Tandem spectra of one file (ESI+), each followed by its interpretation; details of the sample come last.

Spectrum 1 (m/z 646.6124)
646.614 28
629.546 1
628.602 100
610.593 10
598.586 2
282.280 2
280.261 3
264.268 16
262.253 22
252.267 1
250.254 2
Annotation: Ion C42H80NO3+, likely [M+H]+ of C42H79NO3; structure open. Likely class: Sphingolipids. Observed at 8.1 min.
Peaks:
  646.614: C42H80NO3+ precursor
  628.602: C42H78NO2+ loss of H2O
  610.593: C42H76NO+ loss of 2 H2O
  264.268: C18H34N+
  262.253: C18H32N+

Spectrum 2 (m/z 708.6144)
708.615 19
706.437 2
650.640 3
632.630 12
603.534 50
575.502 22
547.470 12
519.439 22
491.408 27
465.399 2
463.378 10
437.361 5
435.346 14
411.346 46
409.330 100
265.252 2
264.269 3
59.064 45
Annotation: Level 3: TG 40:2 | C43H78O6 | [M+NH4]+. Observed at 8.8 min.
Peaks:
  708.615: C43H82NO6+ precursor
  603.534: C39H71O4+
  575.502: C37H67O4+
  547.470: C35H63O4+
  519.439: C33H59O4+
  491.408: C31H55O4+
  463.378: C29H51O4+
  437.361: C27H49O4+
  435.346: C27H47O4+
  411.346: C25H47O4+
  409.330: C25H45O4+

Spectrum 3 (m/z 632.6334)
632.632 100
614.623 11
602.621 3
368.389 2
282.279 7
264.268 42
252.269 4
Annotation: Ion formula C42H82NO2+; adduct and structure open. Likely class: Sphingolipids. Observed at 8.9 min.
Peaks:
  632.632: C42H82NO2+ precursor
  614.623: C42H80NO+ loss of H2O
  602.621: C41H80NO+ loss of CH2O
  282.279: C18H36NO+
  264.268: C18H34N+
  252.269: C17H34N+

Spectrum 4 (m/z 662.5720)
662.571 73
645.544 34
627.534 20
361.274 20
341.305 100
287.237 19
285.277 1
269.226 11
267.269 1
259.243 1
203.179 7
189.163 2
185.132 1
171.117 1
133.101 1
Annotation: Fragments are those of a diacylglycerol. Mass fits DG 18:0_20:4, C41H72O5, as [M+NH4]+. Observed at 8.0 min.
Peaks:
  662.571: C41H76NO5+ precursor
  645.544: C41H73O5+ loss of NH3
  627.534: C41H71O4+ loss of H2O + NH3
  361.274: C23H37O3+
  341.305: C21H41O3+
  287.237: C20H31O+
  269.226: C20H29+
  203.179: C15H23+

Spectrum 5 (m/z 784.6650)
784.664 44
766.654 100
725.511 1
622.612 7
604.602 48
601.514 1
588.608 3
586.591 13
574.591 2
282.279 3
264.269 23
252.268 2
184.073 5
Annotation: Ion C46H90NO8+, likely [M+H]+ of C46H89NO8; structure open. Likely class: Sphingolipids. Observed at 7.9 min.
Peaks:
  784.664: C46H90NO8+ precursor
  766.654: C46H88NO7+ loss of H2O
  622.612: C40H80NO3+
  604.602: C40H78NO2+
  586.591: C40H76NO+
  264.269: C18H34N+

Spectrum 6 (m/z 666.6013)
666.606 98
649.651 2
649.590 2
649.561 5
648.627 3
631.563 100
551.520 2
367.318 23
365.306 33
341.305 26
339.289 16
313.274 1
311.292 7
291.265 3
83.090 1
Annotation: DG 38:2, C41H76O5, [M+NH4]+; diacylglycerol by its class-specific fragments. Sum composition; the individual chains are not resolved. Observed at 8.5 min.
Peaks:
  666.606: C41H80NO5+ precursor
  631.563: C41H75O4+ loss of H2O + NH3
  365.306: C23H41O3+
  341.305: C21H41O3+
  339.289: C21H39O3+
  311.292: C20H39O2+

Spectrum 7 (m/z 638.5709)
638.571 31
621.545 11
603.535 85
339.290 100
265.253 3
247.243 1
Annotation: Lipid: DG 18:1_18:1 (C39H72O5, [M+NH4]+). Observed at 8.0 min.
Peaks:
  638.571: C39H76NO5+ precursor
  621.545: C39H73O5+ loss of NH3
  603.535: C39H71O4+ loss of H2O + NH3
  339.290: C21H39O3+

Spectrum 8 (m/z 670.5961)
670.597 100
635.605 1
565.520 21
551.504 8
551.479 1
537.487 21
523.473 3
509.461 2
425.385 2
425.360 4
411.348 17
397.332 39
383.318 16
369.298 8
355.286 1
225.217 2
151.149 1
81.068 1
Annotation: Level 3: TG 37:0 | C40H76O6 | [M+NH4]+. Only the total of carbons and double bonds is known. Observed at 8.9 min.
Peaks:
  670.597: C40H80NO6+ precursor
  565.520: C36H69O4+
  551.504: C35H67O4+
  537.487: C34H65O4+
  523.473: C33H63O4+
  509.461: C32H61O4+
  425.360: C26H49O4+
  411.348: C25H47O4+
  397.332: C24H45O4+
  383.318: C23H43O4+
  369.298: C22H41O4+

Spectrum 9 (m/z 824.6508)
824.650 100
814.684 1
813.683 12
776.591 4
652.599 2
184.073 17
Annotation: Level 3: PC O-40:4 | C48H90NO7P | [M+H]+. Observed at 7.9 min.
Peaks:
  824.650: C48H91NO7P+ precursor
  776.591: C46H83NO6P+ loss of C2H8O
  652.599: C44H78NO2+
  184.073: C5H15NO4P+

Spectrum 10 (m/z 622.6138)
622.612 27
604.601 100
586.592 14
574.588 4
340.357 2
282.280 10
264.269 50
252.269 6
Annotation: [M+H]+ of Cer 18:1;O2/22:0, C40H79NO3 (rule-based lipid annotation). Observed at 8.4 min.
Peaks:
  622.612: C40H80NO3+ precursor
  604.601: C40H78NO2+ loss of H2O
  586.592: C40H76NO+ loss of 2 H2O
  282.280: C18H36NO+
  264.269: C18H34N+
  252.269: C17H34N+

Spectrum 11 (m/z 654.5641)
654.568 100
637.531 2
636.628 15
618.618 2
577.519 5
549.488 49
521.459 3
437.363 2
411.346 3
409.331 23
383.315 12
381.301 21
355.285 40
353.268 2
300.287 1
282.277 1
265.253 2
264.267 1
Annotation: triacylglycerol; TG 36:1; C39H72O6; [M+NH4]+. Observed at 8.4 min.
Peaks:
  654.568: C39H76NO6+ precursor
  577.519: C37H69O4+ loss of C2H7NO2
  549.488: C35H65O4+
  521.459: C33H61O4+
  437.363: C27H49O4+
  411.346: C25H47O4+
  409.331: C25H45O4+
  383.315: C23H43O4+
  381.301: C23H41O4+
  355.285: C21H39O4+

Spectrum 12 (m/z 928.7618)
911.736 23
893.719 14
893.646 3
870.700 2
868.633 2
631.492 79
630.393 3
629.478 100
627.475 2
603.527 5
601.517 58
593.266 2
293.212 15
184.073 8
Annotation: Ion C57H102NO8+, likely [M+NH4]+ of C57H98O8; structure open. Likely class: Glycerolipids. Observed at 8.8 min.
Peaks:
  911.736: C57H99O8+ loss of NH3
  893.719: C57H97O7+ loss of H2O + NH3
  631.492: C39H67O6+
  629.478: C39H65O6+
  601.517: C39H69O4+
  293.212: C18H29O3+

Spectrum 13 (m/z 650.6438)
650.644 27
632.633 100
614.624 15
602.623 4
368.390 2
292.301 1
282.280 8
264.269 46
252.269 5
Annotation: Lipid: Cer 18:1;O2/24:0 (C42H83NO3, [M+H]+). Double-bond positions are not determined. Observed at 8.8 min.
Peaks:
  650.644: C42H84NO3+ precursor
  632.633: C42H82NO2+ loss of H2O
  614.624: C42H80NO+ loss of 2 H2O
  282.280: C18H36NO+
  264.269: C18H34N+
  252.269: C17H34N+

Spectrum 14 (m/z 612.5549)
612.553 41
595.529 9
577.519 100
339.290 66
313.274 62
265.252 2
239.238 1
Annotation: Fragments are those of a diacylglycerol. Mass fits DG 16:0_18:1, C37H70O5, as [M+NH4]+. Observed at 7.9 min.
Peaks:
  612.553: C37H74NO5+ precursor
  595.529: C37H71O5+ loss of NH3
  577.519: C37H69O4+ loss of H2O + NH3
  339.290: C21H39O3+
  313.274: C19H37O3+

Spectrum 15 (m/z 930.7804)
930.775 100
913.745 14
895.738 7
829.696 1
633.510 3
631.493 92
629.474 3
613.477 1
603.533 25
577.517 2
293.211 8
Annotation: Tentative composition C57H104NO8+. Observed at 8.9 min.
Peaks:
  930.775: C57H104NO8+ precursor
  913.745: C57H101O8+ loss of NH3
  895.738: C57H99O7+ loss of H2O + NH3
  631.493: C39H67O6+
  603.533: C39H71O4+
  293.211: C18H29O3+

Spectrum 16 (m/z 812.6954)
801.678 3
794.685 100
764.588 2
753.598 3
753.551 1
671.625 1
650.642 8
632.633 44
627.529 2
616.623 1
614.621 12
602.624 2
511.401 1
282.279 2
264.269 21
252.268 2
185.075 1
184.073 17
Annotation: Ion C48H94NO8+, likely [M+H]+ of C48H93NO8; structure open. Likely class: Sphingolipids. Observed at 8.4 min.
Peaks:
  794.685: C48H92NO7+ loss of H2O
  650.642: C42H84NO3+
  632.633: C42H82NO2+
  614.621: C42H80NO+
  264.269: C18H34N+

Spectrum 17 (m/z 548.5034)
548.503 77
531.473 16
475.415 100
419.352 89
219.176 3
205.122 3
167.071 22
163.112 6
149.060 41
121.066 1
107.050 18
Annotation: Ion formula C35H66NO3+; adduct and structure open. Likely class: Fatty Acyls. Observed at 8.1 min.
Peaks:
  548.503: C35H66NO3+ precursor
  475.415: C31H55O3+ loss of C4H11N
  419.352: C27H47O3+
  167.071: C9H11O3+
  163.112: C11H15O+
  149.060: C9H9O2+
  107.050: C7H7O+

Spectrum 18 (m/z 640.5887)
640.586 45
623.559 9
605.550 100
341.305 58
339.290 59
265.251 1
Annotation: Fragments are those of a diacylglycerol. Mass fits DG 18:0_18:1, C39H74O5, as [M+NH4]+. Observed at 8.4 min.
Peaks:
  640.586: C39H78NO5+ precursor
  623.559: C39H75O5+ loss of NH3
  605.550: C39H73O4+ loss of H2O + NH3
  341.305: C21H41O3+
  339.290: C21H39O3+

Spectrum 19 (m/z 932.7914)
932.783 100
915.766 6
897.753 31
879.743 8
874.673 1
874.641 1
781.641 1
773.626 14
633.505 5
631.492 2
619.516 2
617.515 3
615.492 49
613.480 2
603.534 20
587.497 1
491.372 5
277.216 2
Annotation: Tentative: TG 54:4;O2 (C57H102O8, [M+NH4]+). Belongs to triacylglycerol. Observed at 8.8 min.
Peaks:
  932.783: C57H106NO8+ precursor
  897.753: C57H101O7+ loss of H2O + NH3
  879.743: C57H99O6+ loss of 2 H2O + NH3
  491.372: C30H51O5+
  277.216: C18H29O2+

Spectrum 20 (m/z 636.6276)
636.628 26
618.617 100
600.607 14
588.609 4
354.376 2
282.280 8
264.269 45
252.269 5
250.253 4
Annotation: Cer 18:1;O2/23:0, C41H81NO3, [M+H]+; ceramide by its class-specific fragments. Observed at 8.7 min.
Peaks:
  636.628: C41H82NO3+ precursor
  618.617: C41H80NO2+ loss of H2O
  600.607: C41H78NO+ loss of 2 H2O
  282.280: C18H36NO+
  264.269: C18H34N+
  252.269: C17H34N+
  250.253: C17H32N+

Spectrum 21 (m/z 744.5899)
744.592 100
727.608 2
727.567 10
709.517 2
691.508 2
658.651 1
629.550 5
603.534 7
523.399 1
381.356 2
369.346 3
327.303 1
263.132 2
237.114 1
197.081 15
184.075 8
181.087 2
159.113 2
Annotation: [M+H]+ of PC O-34:2, C42H82NO7P (rule-based lipid annotation). Observed at 8.9 min.
Peaks:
  744.592: C42H83NO7P+ precursor
  727.567: C42H80O7P+ loss of NH3
  629.550: C41H73O4+
  603.534: C39H71O4+
  327.303: C24H39+
  197.081: C10H13O4+
  184.075: C12H10NO+
  181.087: C10H13O3+

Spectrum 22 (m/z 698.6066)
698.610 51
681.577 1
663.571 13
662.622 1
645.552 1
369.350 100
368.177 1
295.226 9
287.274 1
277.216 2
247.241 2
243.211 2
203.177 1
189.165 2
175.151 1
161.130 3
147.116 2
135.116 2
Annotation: Ion C45H80NO4+, likely [M+NH4]+ of C45H76O4; structure open. Likely class: Steroids and steroid derivatives. Observed at 8.5 min.
Peaks:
  698.610: C45H80NO4+ precursor
  663.571: C45H75O3+ loss of H2O + NH3
  369.350: C27H45+
  295.226: C18H31O3+

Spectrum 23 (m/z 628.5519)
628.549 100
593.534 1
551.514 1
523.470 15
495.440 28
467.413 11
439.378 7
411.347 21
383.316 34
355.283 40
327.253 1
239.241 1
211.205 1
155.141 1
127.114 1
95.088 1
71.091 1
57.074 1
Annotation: triacylglycerol; TG 34:0; C37H70O6; [M+NH4]+. Observed at 8.2 min.
Peaks:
  628.549: C37H74NO6+ precursor
  523.470: C33H63O4+
  495.440: C31H59O4+
  467.413: C29H55O4+
  439.378: C27H51O4+
  411.347: C25H47O4+
  383.316: C23H43O4+
  355.283: C21H39O4+

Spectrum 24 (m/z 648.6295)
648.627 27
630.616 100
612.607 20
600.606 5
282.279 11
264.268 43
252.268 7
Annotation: Level 3: Cer 18:1;O2/24:1 | C42H81NO3 | [M+H]+. Observed at 8.4 min.
Peaks:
  648.627: C42H82NO3+ precursor
  630.616: C42H80NO2+ loss of H2O
  612.607: C42H78NO+ loss of 2 H2O
  600.606: C41H78NO+ loss of CH4O2
  282.279: C18H36NO+
  264.268: C18H34N+
  252.268: C17H34N+

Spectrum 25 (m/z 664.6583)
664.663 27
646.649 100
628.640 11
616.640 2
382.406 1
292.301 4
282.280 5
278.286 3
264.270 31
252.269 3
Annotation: Level 3: Cer 18:1;O2/25:0 | C43H85NO3 | [M+H]+. Observed at 9.1 min.
Peaks:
  664.663: C43H86NO3+ precursor
  646.649: C43H84NO2+ loss of H2O
  628.640: C43H82NO+ loss of 2 H2O
  282.280: C18H36NO+
  264.270: C18H34N+

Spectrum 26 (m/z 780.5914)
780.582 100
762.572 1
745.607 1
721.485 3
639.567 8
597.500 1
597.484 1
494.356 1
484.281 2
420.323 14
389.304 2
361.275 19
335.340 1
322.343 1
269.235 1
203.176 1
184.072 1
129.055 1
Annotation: Level 3: C45H82NO7P | [M+H]+ | PE O-40:5 or isomer. Class: ether phosphatidylethanolamine. Observed at 7.9 min.
Peaks:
  780.582: C45H83NO7P+ precursor
  484.281: C25H43NO6P+
  361.275: C23H37O3+
  184.072: C5H15NO4P+

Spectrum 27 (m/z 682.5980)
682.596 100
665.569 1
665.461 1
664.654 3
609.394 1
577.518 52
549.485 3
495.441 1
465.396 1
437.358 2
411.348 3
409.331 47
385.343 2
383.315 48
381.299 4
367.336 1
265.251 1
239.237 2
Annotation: Lipid: TG 38:1 (C41H76O6, [M+NH4]+). Sum composition; the individual chains are not resolved. Observed at 8.8 min.
Peaks:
  682.596: C41H80NO6+ precursor
  577.518: C37H69O4+
  549.485: C35H65O4+
  411.348: C25H47O4+
  409.331: C25H45O4+
  383.315: C23H43O4+
  381.299: C23H41O4+

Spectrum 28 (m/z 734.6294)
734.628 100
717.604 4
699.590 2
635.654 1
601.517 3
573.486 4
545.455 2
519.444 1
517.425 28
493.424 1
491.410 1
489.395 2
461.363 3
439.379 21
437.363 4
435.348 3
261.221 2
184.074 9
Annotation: triacylglycerol; TG 42:3; C45H80O6; [M+NH4]+. Observed at 9.0 min.
Peaks:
  734.628: C45H84NO6+ precursor
  717.604: C45H81O6+ loss of NH3
  699.590: C45H79O5+ loss of H2O + NH3
  601.517: C39H69O4+
  573.486: C37H65O4+
  545.455: C35H61O4+
  519.444: C33H59O4+
  517.425: C33H57O4+
  493.424: C31H57O4+
  489.395: C31H53O4+
  461.363: C29H49O4+
  439.379: C27H51O4+
  437.363: C27H49O4+
  435.348: C27H47O4+
  261.221: C18H29O+

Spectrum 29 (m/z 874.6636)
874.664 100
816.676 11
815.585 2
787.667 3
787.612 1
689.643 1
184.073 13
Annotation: ether phosphatidylcholine; PC O-44:7; C52H92NO7P; [M+H]+. Observed at 8.1 min.
Peaks:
  874.664: C52H93NO7P+ precursor
  689.643: C45H85O4+
  184.073: C5H15NO4P+

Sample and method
Source: Homo sapiens
Study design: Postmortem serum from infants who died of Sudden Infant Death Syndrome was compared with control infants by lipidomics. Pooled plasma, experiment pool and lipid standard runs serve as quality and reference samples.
Clinical group: Sudden Infant Death Syndrome
Method: positive mode
Material: postmortem serum
Dataset: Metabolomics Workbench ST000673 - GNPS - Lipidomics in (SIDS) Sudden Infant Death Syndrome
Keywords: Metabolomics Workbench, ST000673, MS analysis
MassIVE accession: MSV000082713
